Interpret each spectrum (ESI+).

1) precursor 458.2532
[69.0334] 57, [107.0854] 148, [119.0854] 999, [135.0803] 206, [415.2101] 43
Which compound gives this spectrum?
The ion is best explained as C26H36NO6+. Elutes at 401 s.
Assigned peaks: 69.0334 = C4H5O+; 107.0854 = C8H11+; 119.0854 = C9H11+; 135.0803 = C9H11O+; 415.2101 = C24H31O6+ (loss of C2H5N)

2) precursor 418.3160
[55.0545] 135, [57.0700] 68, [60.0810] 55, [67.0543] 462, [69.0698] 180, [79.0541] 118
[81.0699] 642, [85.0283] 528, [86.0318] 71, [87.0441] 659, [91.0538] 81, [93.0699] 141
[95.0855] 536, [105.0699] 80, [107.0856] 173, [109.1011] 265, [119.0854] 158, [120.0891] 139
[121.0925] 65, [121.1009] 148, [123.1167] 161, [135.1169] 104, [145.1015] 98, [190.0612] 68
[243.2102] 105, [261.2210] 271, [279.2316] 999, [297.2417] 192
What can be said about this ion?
CAR 15:0;O2, C22H43NO6, [M+H]+; acylcarnitine by its class-specific fragments. The places of the oxygens and of any double bond are not determined. Elutes at 406 s.
Assigned peaks: 55.0545 = C4H7+; 57.0700 = C4H9+; 60.0810 = C3H10N+; 67.0543 = C5H7+; 69.0698 = C5H9+; 79.0541 = C6H7+; 81.0699 = C6H9+; 85.0283 = C4H5O2+; 87.0441 = C4H7O2+; 91.0538 = C7H7+; 93.0699 = C7H9+; 95.0855 = C7H11+; 105.0699 = C8H9+; 107.0856 = C8H11+; 109.1011 = C8H13+; 119.0854 = C9H11+; 121.1009 = C9H13+; 123.1167 = C9H15+; 135.1169 = C10H15+; 145.1015 = C11H13+; 297.2417 = C18H33O3+ (loss of C4H11NO3)

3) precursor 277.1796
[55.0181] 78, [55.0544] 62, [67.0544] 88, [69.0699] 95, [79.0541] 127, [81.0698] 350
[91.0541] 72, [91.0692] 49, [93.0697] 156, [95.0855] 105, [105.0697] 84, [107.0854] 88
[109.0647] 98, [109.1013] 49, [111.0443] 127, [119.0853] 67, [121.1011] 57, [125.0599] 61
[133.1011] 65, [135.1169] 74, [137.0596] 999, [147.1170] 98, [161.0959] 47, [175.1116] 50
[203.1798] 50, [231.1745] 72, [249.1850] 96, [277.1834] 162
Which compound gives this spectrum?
Composition C17H25O3+; not identified further. Elutes at 410 s.
Assigned peaks: 55.0181 = C3H3O+; 55.0544 = C4H7+; 67.0544 = C5H7+; 69.0699 = C5H9+; 79.0541 = C6H7+ (loss of C11H18O3); 81.0698 = C6H9+ (loss of C11H16O3); 91.0541 = C7H7+ (loss of C10H18O3); 93.0697 = C7H9+ (loss of C10H16O3); 95.0855 = C7H11+ (loss of C10H14O3); 105.0697 = C8H9+ (loss of C9H16O3); 107.0854 = C8H11+ (loss of C9H14O3); 109.0647 = C7H9O+ (loss of C10H16O2); 109.1013 = C8H13+ (loss of C9H12O3); 111.0443 = C6H7O2+ (loss of C11H18O); 119.0853 = C9H11+ (loss of C8H14O3); 121.1011 = C9H13+ (loss of C8H12O3); 125.0599 = C7H9O2+ (loss of C10H16O); 133.1011 = C10H13+ (loss of C7H12O3); 135.1169 = C10H15+ (loss of C7H10O3); 137.0596 = C8H9O2+ (loss of C9H16O); 147.1170 = C11H15+ (loss of C6H10O3); 161.0959 = C11H13O+ (loss of C6H12O2); 175.1116 = C12H15O+ (loss of C5H10O2); 203.1798 = C15H23+ (loss of C2H2O3); 231.1745 = C16H23O+ (loss of CH2O2); 249.1850 = C16H25O2+ (loss of CO)

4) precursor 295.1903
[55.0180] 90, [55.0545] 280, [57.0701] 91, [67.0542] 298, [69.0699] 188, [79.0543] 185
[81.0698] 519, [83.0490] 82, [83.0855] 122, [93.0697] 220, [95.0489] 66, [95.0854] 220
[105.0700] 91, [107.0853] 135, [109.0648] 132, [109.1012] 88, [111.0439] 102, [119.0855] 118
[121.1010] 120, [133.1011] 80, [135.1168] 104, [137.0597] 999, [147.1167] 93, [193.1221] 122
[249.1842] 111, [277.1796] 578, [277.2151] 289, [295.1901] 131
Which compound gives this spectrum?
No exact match. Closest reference: FA 18:2;O3 ([M+H-2H2O]+ 293.2111), shifted by +1.9793 (+O -CH2). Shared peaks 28, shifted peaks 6. That gives C17H27O4+. The scaffold is a hypothesis. Elutes at 411 s.
Assigned peaks: 55.0180 = C3H3O+; 55.0545 = C4H7+; 67.0542 = C5H7+; 69.0699 = C5H9+; 79.0543 = C6H7+; 81.0698 = C6H9+; 83.0490 = C5H7O+; 83.0855 = C6H11+; 93.0697 = C7H9+; 95.0489 = C6H7O+; 95.0854 = C7H11+; 105.0700 = C8H9+ (loss of C9H18O4); 107.0853 = C8H11+ (loss of C9H16O4); 109.0648 = C7H9O+ (loss of C10H18O3); 109.1012 = C8H13+ (loss of C9H14O4); 111.0439 = C6H7O2+ (loss of C11H20O2); 119.0855 = C9H11+ (loss of C8H16O4); 121.1010 = C9H13+ (loss of C8H14O4); 133.1011 = C10H13+ (loss of C7H14O4); 135.1168 = C10H15+ (loss of C7H12O4); 137.0597 = C8H9O2+ (loss of C9H18O2); 147.1167 = C11H15+ (loss of C6H12O4); 249.1842 = C16H25O2+ (loss of CH2O2); 277.1796 = C17H25O3+ (loss of H2O); 295.1901 = C17H27O4+ precursor

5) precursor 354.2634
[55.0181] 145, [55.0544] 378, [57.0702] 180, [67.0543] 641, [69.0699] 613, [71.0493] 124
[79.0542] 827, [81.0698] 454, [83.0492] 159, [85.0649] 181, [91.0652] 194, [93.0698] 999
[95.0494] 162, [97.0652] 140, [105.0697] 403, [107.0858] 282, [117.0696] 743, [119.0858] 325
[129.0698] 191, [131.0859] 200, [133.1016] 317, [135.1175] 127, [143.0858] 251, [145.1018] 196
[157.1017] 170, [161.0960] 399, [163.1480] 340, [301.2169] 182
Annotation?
Composition C20H36NO4+; not identified further. Elutes at 413 s.
Assigned peaks: 55.0181 = C3H3O+; 55.0544 = C4H7+; 57.0702 = C4H9+; 67.0543 = C5H7+; 69.0699 = C5H9+; 71.0493 = C4H7O+; 79.0542 = C6H7+; 81.0698 = C6H9+; 83.0492 = C5H7O+; 85.0649 = C5H9O+; 93.0698 = C7H9+; 95.0494 = C6H7O+; 97.0652 = C6H9O+; 105.0697 = C8H9+; 107.0858 = C8H11+; 117.0696 = C9H9+; 119.0858 = C9H11+; 129.0698 = C10H9+; 131.0859 = C10H11+; 133.1016 = C10H13+; 135.1175 = C10H15+; 143.0858 = C11H11+; 145.1018 = C11H13+; 157.1017 = C12H13+ (loss of C8H23NO4); 161.0960 = C11H13O+ (loss of C9H23NO3); 163.1480 = C12H19+ (loss of C8H17NO4); 301.2169 = C20H29O2+ (loss of 2 H2O + NH3)

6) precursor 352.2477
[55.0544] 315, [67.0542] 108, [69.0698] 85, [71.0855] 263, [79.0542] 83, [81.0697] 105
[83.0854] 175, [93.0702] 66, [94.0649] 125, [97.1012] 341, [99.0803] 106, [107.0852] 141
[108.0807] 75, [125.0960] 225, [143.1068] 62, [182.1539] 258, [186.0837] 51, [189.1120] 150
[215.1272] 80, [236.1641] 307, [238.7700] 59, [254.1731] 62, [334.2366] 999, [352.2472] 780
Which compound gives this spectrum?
Composition C20H34NO4+; not identified further. Class: Fatty Acyls. Elutes at 418 s.
Assigned peaks: 55.0544 = C4H7+; 67.0542 = C5H7+; 69.0698 = C5H9+; 71.0855 = C5H11+; 79.0542 = C6H7+; 81.0697 = C6H9+; 83.0854 = C6H11+; 93.0702 = C7H9+; 94.0649 = C6H8N+; 97.1012 = C7H13+; 99.0803 = C6H11O+; 107.0852 = C8H11+; 108.0807 = C7H10N+; 125.0960 = C8H13O+; 143.1068 = C8H15O2+; 182.1539 = C11H20NO+ (loss of C9H14O3); 189.1120 = C9H17O4+ (loss of C11H17N); 215.1272 = C11H19O4+ (loss of C9H15N); 236.1641 = C14H22NO2+ (loss of C6H12O2); 334.2366 = C20H32NO3+ (loss of H2O); 352.2472 = C20H34NO4+ precursor

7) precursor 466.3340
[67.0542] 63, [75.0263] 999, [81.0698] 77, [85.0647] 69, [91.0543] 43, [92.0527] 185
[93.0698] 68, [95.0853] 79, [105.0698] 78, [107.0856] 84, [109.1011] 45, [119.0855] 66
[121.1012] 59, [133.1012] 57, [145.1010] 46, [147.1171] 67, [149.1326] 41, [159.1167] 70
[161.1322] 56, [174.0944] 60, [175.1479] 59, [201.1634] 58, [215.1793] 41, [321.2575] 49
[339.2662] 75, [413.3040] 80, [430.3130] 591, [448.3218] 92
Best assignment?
Likely formula C27H47NO3S ([M+H]+, ion C27H48NO3S+). Class: Steroids and steroid derivatives. Elutes at 421 s.
Possible structures for C27H47NO3S [M+H]+ (probability): CSCCNC(=O)CCC(C)C1CCC2C3CCC4CC(O)CCC4(C)C3CC(O)C12C, p=16%; CSCCNC(=O)CCC(C)C1CCC2C3C(O)CC4CC(O)CCC4(C)C3CCC12C, p=11%; CSCCNC(=O)CCC(C)C1CCC2C3CC(O)C4CC(O)CCC4(C)C3CCC12C (in silico), p=3%; something else, p=70%
Assigned peaks: 67.0542 = C5H7+; 75.0263 = C3H7S+; 81.0698 = C6H9+; 85.0647 = C5H9O+; 91.0543 = C7H7+; 92.0527 = C3H10NS+; 93.0698 = C7H9+; 95.0853 = C7H11+; 105.0698 = C8H9+; 107.0856 = C8H11+; 109.1011 = C8H13+; 119.0855 = C9H11+; 121.1012 = C9H13+; 133.1012 = C10H13+; 145.1010 = C11H13+; 147.1171 = C11H15+; 149.1326 = C11H17+; 159.1167 = C12H15+; 161.1322 = C12H17+; 174.0944 = C8H16NOS+; 175.1479 = C13H19+; 201.1634 = C15H21+; 215.1793 = C16H23+; 321.2575 = C24H33+ (loss of C3H15NO3S); 430.3130 = C27H44NOS+ (loss of 2 H2O)

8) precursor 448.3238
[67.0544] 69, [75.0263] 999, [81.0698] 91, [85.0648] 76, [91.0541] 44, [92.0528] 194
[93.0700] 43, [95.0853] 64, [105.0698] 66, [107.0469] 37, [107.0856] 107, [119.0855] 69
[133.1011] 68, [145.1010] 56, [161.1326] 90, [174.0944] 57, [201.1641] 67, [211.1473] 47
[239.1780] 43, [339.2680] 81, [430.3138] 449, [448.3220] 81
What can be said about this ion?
Tentative composition C27H46NO2S+. Elutes at 421 s.
Assigned peaks: 67.0544 = C5H7+; 75.0263 = C3H7S+; 81.0698 = C6H9+; 85.0648 = C5H9O+; 91.0541 = C7H7+; 92.0528 = C3H10NS+; 93.0700 = C7H9+; 95.0853 = C7H11+; 105.0698 = C8H9+; 107.0856 = C8H11+; 119.0855 = C9H11+; 133.1011 = C10H13+; 145.1010 = C11H13+; 161.1326 = C12H17+; 174.0944 = C8H16NOS+; 201.1641 = C15H21+; 211.1473 = C16H19+; 339.2680 = C24H35O+ (loss of C3H11NOS); 430.3138 = C27H44NOS+ (loss of H2O); 448.3220 = C27H46NO2S+ precursor

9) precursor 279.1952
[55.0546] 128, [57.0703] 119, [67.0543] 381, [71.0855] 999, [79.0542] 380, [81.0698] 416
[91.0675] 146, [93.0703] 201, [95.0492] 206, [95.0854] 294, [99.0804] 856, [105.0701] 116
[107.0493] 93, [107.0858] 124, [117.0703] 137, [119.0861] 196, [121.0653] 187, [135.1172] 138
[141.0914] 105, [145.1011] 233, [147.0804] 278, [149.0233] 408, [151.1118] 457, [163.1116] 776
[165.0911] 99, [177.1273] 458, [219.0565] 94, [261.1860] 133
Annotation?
Composition C17H27O3+; not identified further. Elutes at 422 s.
Assigned peaks: 55.0546 = C4H7+; 57.0703 = C4H9+; 67.0543 = C5H7+; 71.0855 = C5H11+; 79.0542 = C6H7+; 81.0698 = C6H9+ (loss of C11H18O3); 93.0703 = C7H9+ (loss of C10H18O3); 95.0492 = C6H7O+ (loss of C11H20O2); 95.0854 = C7H11+ (loss of C10H16O3); 99.0804 = C6H11O+ (loss of C11H16O2); 105.0701 = C8H9+ (loss of C9H18O3); 107.0493 = C7H7O+ (loss of C10H20O2); 107.0858 = C8H11+ (loss of C9H16O3); 117.0703 = C9H9+ (loss of C8H18O3); 119.0861 = C9H11+ (loss of C8H16O3); 121.0653 = C8H9O+ (loss of C9H18O2); 135.1172 = C10H15+ (loss of C7H12O3); 141.0914 = C8H13O2+ (loss of C9H14O); 145.1011 = C11H13+ (loss of C6H14O3); 147.0804 = C10H11O+ (loss of C7H16O2); 151.1118 = C10H15O+ (loss of C7H12O2); 163.1116 = C11H15O+ (loss of C6H12O2); 165.0911 = C10H13O2+ (loss of C7H14O); 177.1273 = C12H17O+ (loss of C5H10O2)

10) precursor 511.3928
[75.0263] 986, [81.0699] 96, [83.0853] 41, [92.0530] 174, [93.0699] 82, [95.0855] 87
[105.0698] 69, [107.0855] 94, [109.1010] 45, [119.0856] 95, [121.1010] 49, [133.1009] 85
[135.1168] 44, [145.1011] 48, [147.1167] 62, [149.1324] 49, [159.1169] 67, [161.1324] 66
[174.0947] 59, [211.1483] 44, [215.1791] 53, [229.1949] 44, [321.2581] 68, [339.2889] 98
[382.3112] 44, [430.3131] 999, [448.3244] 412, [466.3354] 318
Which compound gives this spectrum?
Tentative composition C29H55N2O3S+. Class: Steroids and steroid derivatives. Elutes at 427 s.
Assigned peaks: 75.0263 = C3H7S+; 81.0699 = C6H9+; 83.0853 = C6H11+; 92.0530 = C3H10NS+; 93.0699 = C7H9+; 95.0855 = C7H11+; 105.0698 = C8H9+; 107.0855 = C8H11+; 109.1010 = C8H13+; 119.0856 = C9H11+; 121.1010 = C9H13+; 133.1009 = C10H13+; 135.1168 = C10H15+; 145.1011 = C11H13+; 147.1167 = C11H15+; 149.1324 = C11H17+; 159.1169 = C12H15+; 161.1324 = C12H17+; 174.0947 = C8H16NOS+; 211.1483 = C16H19+; 215.1791 = C16H23+; 229.1949 = C17H25+; 321.2581 = C16H37N2O2S+ (loss of C13H18O); 339.2889 = C21H39O3+ (loss of C8H16N2S); 382.3112 = C26H40NO+ (loss of C3H15NO2S); 430.3131 = C27H44NOS+ (loss of C2H11NO2); 448.3244 = C27H46NO2S+ (loss of C2H9NO); 466.3354 = C27H48NO3S+ (loss of C2H7N)

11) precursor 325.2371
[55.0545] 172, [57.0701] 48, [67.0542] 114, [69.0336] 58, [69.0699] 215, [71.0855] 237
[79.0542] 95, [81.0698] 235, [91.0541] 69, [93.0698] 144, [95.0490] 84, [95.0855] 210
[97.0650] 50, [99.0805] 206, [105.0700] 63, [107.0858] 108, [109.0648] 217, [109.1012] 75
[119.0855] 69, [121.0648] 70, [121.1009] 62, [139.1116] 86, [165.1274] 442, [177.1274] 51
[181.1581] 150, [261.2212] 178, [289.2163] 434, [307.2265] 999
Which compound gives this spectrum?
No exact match. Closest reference: FA 18:2;O ([M+H]+ 297.2424), shifted by +27.9949 (+CO). 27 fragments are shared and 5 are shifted. Ion C19H33O4+, neutral C19H32O4. Treat the relationship as a lead only. Elutes at 428 s.
Assigned peaks: 55.0545 = C4H7+; 57.0701 = C4H9+; 67.0542 = C5H7+; 69.0699 = C5H9+; 71.0855 = C5H11+; 79.0542 = C6H7+; 81.0698 = C6H9+; 91.0541 = C7H7+; 93.0698 = C7H9+; 95.0490 = C6H7O+; 95.0855 = C7H11+; 97.0650 = C6H9O+; 99.0805 = C6H11O+; 105.0700 = C8H9+; 107.0858 = C8H11+; 109.0648 = C7H9O+; 109.1012 = C8H13+; 119.0855 = C9H11+; 121.0648 = C8H9O+; 121.1009 = C9H13+; 165.1274 = C11H17O+ (loss of C8H16O3); 177.1274 = C12H17O+ (loss of C7H16O3); 181.1581 = C12H21O+ (loss of C7H12O3); 261.2212 = C18H29O+ (loss of CH2O2 + H2O); 289.2163 = C19H29O2+ (loss of 2 H2O); 307.2265 = C19H31O3+ (loss of H2O)

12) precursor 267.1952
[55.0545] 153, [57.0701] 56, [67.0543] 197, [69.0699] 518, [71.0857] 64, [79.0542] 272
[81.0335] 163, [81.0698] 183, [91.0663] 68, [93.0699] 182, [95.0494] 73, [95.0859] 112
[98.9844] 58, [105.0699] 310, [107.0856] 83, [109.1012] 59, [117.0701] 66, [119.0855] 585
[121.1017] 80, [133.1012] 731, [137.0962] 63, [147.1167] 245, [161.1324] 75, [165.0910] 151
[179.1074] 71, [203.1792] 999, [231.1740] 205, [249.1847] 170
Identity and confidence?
Composition C16H27O3+; not identified further. Elutes at 430 s.
Assigned peaks: 55.0545 = C4H7+; 57.0701 = C4H9+; 67.0543 = C5H7+; 69.0699 = C5H9+ (loss of C11H18O3); 71.0857 = C5H11+ (loss of C11H16O3); 79.0542 = C6H7+ (loss of C10H20O3); 81.0335 = C5H5O+ (loss of C11H22O2); 81.0698 = C6H9+ (loss of C10H18O3); 93.0699 = C7H9+ (loss of C9H18O3); 95.0494 = C6H7O+ (loss of C10H20O2); 95.0859 = C7H11+ (loss of C9H16O3); 105.0699 = C8H9+ (loss of C8H18O3); 107.0856 = C8H11+ (loss of C8H16O3); 109.1012 = C8H13+ (loss of C8H14O3); 117.0701 = C9H9+ (loss of C7H18O3); 119.0855 = C9H11+ (loss of C7H16O3); 121.1017 = C9H13+ (loss of C7H14O3); 133.1012 = C10H13+ (loss of C6H14O3); 137.0962 = C9H13O+ (loss of C7H14O2); 147.1167 = C11H15+ (loss of C5H12O3); 161.1324 = C12H17+ (loss of C4H10O3); 165.0910 = C10H13O2+ (loss of C6H14O); 179.1074 = C11H15O2+ (loss of C5H12O); 203.1792 = C15H23+ (loss of CH2O2 + H2O); 231.1740 = C16H23O+ (loss of 2 H2O); 249.1847 = C16H25O2+ (loss of H2O)

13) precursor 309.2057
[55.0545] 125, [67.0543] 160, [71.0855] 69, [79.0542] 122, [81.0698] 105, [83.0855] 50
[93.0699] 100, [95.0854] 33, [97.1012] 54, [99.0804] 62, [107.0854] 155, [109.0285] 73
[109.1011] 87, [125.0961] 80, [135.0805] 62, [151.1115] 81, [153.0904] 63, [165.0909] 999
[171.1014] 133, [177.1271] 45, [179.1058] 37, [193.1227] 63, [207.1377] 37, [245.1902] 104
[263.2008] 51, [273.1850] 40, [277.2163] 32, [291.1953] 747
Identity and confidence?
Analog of FA 18:4;O; mass difference +15.9949, +O. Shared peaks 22, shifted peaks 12. Likely C18H28O4, observed as [M+H]+. The formula is firmer than the structure. Elutes at 435 s.
Assigned peaks: 55.0545 = C4H7+; 67.0543 = C5H7+; 79.0542 = C6H7+; 81.0698 = C6H9+; 83.0855 = C6H11+; 93.0699 = C7H9+; 95.0854 = C7H11+; 97.1012 = C7H13+; 99.0804 = C6H11O+; 107.0854 = C8H11+; 109.1011 = C8H13+; 125.0961 = C8H13O+ (loss of C10H16O3); 135.0805 = C9H11O+ (loss of C9H18O3); 151.1115 = C10H15O+ (loss of C8H14O3); 153.0904 = C9H13O2+ (loss of C9H16O2); 165.0909 = C10H13O2+ (loss of C8H16O2); 171.1014 = C9H15O3+ (loss of C9H14O); 177.1271 = C12H17O+ (loss of C6H12O3); 179.1058 = C11H15O2+ (loss of C7H14O2); 193.1227 = C12H17O2+ (loss of C6H12O2); 245.1902 = C17H25O+ (loss of CH2O2 + H2O); 273.1850 = C18H25O2+ (loss of 2 H2O); 291.1953 = C18H27O3+ (loss of H2O)

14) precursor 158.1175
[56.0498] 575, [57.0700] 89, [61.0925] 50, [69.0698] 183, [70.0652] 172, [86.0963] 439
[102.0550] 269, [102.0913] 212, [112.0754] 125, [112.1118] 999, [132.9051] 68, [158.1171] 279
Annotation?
Likely formula C8H15NO2 ([M+H]+, ion C8H16NO2+). Elutes at 440 s.
Possible structures for C8H15NO2 [M+H]+ (probability): 2-(ethenylamino)-4-methylpentanoic acid, C=CNC(CC(C)C)C(=O)O, p=13%; 2-methyl-4-(2-methylpropyl)-1,3-oxazolidin-5-one, CC(C)CC1NC(C)OC1=O, p=4%; something else, p=83%
Assigned peaks: 56.0498 = C3H6N+ (loss of C5H10O2); 57.0700 = C4H9+ (loss of C4H7NO2); 69.0698 = C5H9+ (loss of C3H7NO2); 70.0652 = C4H8N+ (loss of C4H8O2); 86.0963 = C5H12N+ (loss of C3H4O2); 102.0550 = C4H8NO2+ (loss of C4H8); 102.0913 = C5H12NO+ (loss of C3H4O); 112.0754 = C6H10NO+ (loss of C2H6O); 112.1118 = C7H14N+ (loss of CH2O2); 158.1171 = C8H16NO2+ precursor

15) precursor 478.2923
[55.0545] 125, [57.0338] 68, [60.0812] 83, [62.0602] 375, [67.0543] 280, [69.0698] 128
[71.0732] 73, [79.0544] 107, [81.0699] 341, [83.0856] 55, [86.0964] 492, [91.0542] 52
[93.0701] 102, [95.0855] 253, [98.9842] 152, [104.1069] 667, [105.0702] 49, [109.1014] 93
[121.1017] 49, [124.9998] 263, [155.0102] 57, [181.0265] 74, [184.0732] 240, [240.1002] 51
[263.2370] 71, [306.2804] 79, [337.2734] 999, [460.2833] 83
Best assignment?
Composition C23H45NO7P+; not identified further. Elutes at 441 s.
Assigned peaks: 55.0545 = C4H7+; 57.0338 = C3H5O+; 60.0812 = C3H10N+; 62.0602 = C2H8NO+; 67.0543 = C5H7+; 69.0698 = C5H9+; 79.0544 = C6H7+; 81.0699 = C6H9+; 83.0856 = C6H11+; 86.0964 = C5H12N+; 91.0542 = C7H7+; 93.0701 = C7H9+; 95.0855 = C7H11+; 98.9842 = H4O4P+; 104.1069 = C5H14NO+; 105.0702 = C8H9+; 109.1014 = C8H13+; 121.1017 = C9H13+; 124.9998 = C2H6O4P+; 155.0102 = C3H8O5P+; 181.0265 = C5H10O5P+; 184.0732 = C5H15NO4P+; 240.1002 = C8H19NO5P+; 263.2370 = C18H31O+; 337.2734 = C21H37O3+ (loss of C2H8NO4P); 460.2833 = C23H43NO6P+ (loss of H2O)

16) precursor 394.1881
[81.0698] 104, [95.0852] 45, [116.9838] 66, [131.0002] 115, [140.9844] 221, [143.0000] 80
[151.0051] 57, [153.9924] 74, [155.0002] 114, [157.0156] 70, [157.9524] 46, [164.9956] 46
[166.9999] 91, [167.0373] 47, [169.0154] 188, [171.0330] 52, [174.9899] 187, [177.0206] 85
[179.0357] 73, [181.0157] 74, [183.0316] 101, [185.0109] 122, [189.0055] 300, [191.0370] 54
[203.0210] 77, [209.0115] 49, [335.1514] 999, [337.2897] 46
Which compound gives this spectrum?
Not annotated. Elutes at 441 s.

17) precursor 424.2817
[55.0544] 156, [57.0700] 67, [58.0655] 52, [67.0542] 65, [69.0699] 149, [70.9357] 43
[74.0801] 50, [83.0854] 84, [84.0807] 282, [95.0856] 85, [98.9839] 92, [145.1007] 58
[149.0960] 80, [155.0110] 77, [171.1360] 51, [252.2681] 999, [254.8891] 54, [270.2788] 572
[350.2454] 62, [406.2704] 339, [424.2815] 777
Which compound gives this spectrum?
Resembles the [M+H]+ spectrum of LPE O-16:1 (m/z 438.2979); the precursor differs by -CH2. (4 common, 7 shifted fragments) Likely C20H42NO6P, observed as [M+H]+. Probably one CH2 fewer (demethylated form or lower homolog); the site is not known. The scaffold is a hypothesis. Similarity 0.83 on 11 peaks. Elutes at 448 s.
Assigned peaks: 67.0542 = C5H7+; 69.0699 = C5H9+; 83.0854 = C6H11+; 84.0807 = C5H10N+; 95.0856 = C7H11+; 98.9839 = H4O4P+; 155.0110 = C3H8O5P+; 252.2681 = C17H34N+ (loss of C3H9O6P); 270.2788 = C17H36NO+ (loss of C3H7O5P); 350.2454 = C17H37NO4P+ (loss of C3H6O2); 406.2704 = C20H41NO5P+ (loss of H2O); 424.2815 = C20H43NO6P+ precursor

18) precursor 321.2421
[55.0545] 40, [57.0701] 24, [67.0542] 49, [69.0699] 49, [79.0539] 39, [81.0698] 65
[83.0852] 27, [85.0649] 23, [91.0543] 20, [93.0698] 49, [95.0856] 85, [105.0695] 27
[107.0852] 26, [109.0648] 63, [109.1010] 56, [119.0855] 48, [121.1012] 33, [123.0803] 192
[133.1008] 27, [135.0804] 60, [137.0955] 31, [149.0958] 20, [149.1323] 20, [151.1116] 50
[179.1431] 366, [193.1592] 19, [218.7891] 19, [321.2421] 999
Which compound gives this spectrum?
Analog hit: FA 18:3;O | [M+H-H2O]+ | delta +44.0262 | +C2H4O. 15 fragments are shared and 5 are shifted. Ion formula C20H33O3+. Treat the relationship as a lead only. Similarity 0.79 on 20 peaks. Elutes at 448 s.
Assigned peaks: 55.0545 = C4H7+; 57.0701 = C4H9+; 67.0542 = C5H7+; 69.0699 = C5H9+; 79.0539 = C6H7+; 81.0698 = C6H9+; 83.0852 = C6H11+; 91.0543 = C7H7+; 93.0698 = C7H9+; 95.0856 = C7H11+; 105.0695 = C8H9+; 107.0852 = C8H11+; 109.0648 = C7H9O+; 109.1010 = C8H13+; 119.0855 = C9H11+; 121.1012 = C9H13+; 123.0803 = C8H11O+ (loss of C12H22O2); 133.1008 = C10H13+ (loss of C10H20O3); 135.0804 = C9H11O+ (loss of C11H22O2); 137.0955 = C9H13O+ (loss of C11H20O2); 149.0958 = C10H13O+ (loss of C10H20O2); 149.1323 = C11H17+ (loss of C9H16O3); 151.1116 = C10H15O+ (loss of C10H18O2); 179.1431 = C12H19O+ (loss of C8H14O2); 193.1592 = C13H21O+ (loss of C7H12O2); 321.2421 = C20H33O3+ precursor

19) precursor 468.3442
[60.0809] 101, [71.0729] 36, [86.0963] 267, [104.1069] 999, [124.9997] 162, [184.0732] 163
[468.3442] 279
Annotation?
Composition C23H51NO6P+; not identified further. May be an in-source fragment. Elutes at 450 s.
Assigned peaks: 60.0809 = C3H10N+; 86.0963 = C5H12N+; 104.1069 = C5H14NO+; 124.9997 = C2H6O4P+; 184.0732 = C5H15NO4P+; 468.3442 = C23H51NO6P+ precursor

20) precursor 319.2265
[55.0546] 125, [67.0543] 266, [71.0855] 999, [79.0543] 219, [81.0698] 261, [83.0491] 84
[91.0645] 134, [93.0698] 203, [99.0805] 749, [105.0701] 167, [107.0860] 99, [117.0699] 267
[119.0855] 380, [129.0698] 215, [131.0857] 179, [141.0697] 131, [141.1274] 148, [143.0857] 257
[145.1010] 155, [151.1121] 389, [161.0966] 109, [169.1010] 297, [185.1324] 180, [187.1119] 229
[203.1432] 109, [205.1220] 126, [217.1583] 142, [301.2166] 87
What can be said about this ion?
Composition C20H31O3+; not identified further. Elutes at 452 s.
Assigned peaks: 55.0546 = C4H7+; 67.0543 = C5H7+; 71.0855 = C5H11+; 79.0543 = C6H7+; 81.0698 = C6H9+; 83.0491 = C5H7O+; 93.0698 = C7H9+; 99.0805 = C6H11O+; 105.0701 = C8H9+; 107.0860 = C8H11+; 117.0699 = C9H9+; 119.0855 = C9H11+; 129.0698 = C10H9+ (loss of C10H22O3); 131.0857 = C10H11+ (loss of C10H20O3); 141.0697 = C11H9+ (loss of C9H22O3); 141.1274 = C9H17O+ (loss of C11H14O2); 143.0857 = C11H11+ (loss of C9H20O3); 145.1010 = C11H13+ (loss of C9H18O3); 151.1121 = C10H15O+ (loss of C10H16O2); 161.0966 = C11H13O+ (loss of C9H18O2); 169.1010 = C13H13+ (loss of C7H18O3); 185.1324 = C14H17+ (loss of C6H14O3); 187.1119 = C13H15O+ (loss of C7H16O2); 203.1432 = C14H19O+ (loss of C6H12O2); 205.1220 = C13H17O2+ (loss of C7H14O); 217.1583 = C15H21O+ (loss of C5H10O2); 301.2166 = C20H29O2+ (loss of H2O)

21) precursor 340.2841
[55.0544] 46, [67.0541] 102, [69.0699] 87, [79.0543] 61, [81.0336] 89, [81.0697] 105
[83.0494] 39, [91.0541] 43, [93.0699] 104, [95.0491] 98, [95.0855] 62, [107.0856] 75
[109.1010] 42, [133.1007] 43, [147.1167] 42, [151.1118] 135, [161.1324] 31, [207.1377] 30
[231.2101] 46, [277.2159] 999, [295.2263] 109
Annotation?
Composition C20H38NO3+; not identified further. Elutes at 454 s.
Assigned peaks: 55.0544 = C4H7+; 67.0541 = C5H7+; 69.0699 = C5H9+; 79.0543 = C6H7+; 81.0336 = C5H5O+; 81.0697 = C6H9+; 91.0541 = C7H7+; 93.0699 = C7H9+; 95.0491 = C6H7O+; 95.0855 = C7H11+; 107.0856 = C8H11+; 109.1010 = C8H13+; 133.1007 = C10H13+; 147.1167 = C11H15+ (loss of C9H23NO3); 151.1118 = C10H15O+ (loss of C10H23NO2); 231.2101 = C17H27+ (loss of C3H11NO3); 277.2159 = C18H29O2+ (loss of C2H9NO); 295.2263 = C18H31O3+ (loss of C2H7N)

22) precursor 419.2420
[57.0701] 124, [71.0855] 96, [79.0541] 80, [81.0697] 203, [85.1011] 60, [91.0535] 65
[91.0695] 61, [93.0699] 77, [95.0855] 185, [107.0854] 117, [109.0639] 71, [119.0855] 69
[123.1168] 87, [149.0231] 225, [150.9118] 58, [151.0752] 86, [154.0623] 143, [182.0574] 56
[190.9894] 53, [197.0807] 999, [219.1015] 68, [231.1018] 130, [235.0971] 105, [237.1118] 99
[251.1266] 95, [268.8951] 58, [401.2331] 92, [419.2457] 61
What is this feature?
Composition C24H35O6+; not identified further. Elutes at 456 s.
Assigned peaks: 57.0701 = C4H9+; 71.0855 = C5H11+; 79.0541 = C6H7+; 81.0697 = C6H9+; 85.1011 = C6H13+; 91.0535 = C7H7+; 93.0699 = C7H9+; 95.0855 = C7H11+; 107.0854 = C8H11+; 109.0639 = C7H9O+; 119.0855 = C9H11+; 123.1168 = C9H15+; 149.0231 = C8H5O3+; 151.0752 = C9H11O2+; 154.0623 = C8H10O3+•; 197.0807 = C10H13O4+; 219.1015 = C13H15O3+; 231.1018 = C14H15O3+ (loss of C10H20O3); 235.0971 = C13H15O4+ (loss of C11H20O2); 237.1118 = C13H17O4+ (loss of C11H18O2); 251.1266 = C14H19O4+ (loss of C10H16O2); 401.2331 = C24H33O5+ (loss of H2O); 419.2457 = C24H35O6+ precursor

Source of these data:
Organism or sample type: Mus musculus
Acquired on: Q Exactive
Extract: 70% methanol
Material: cecum
Genotype: Baat knockout
Project: BAAT knockout mouse metabolome
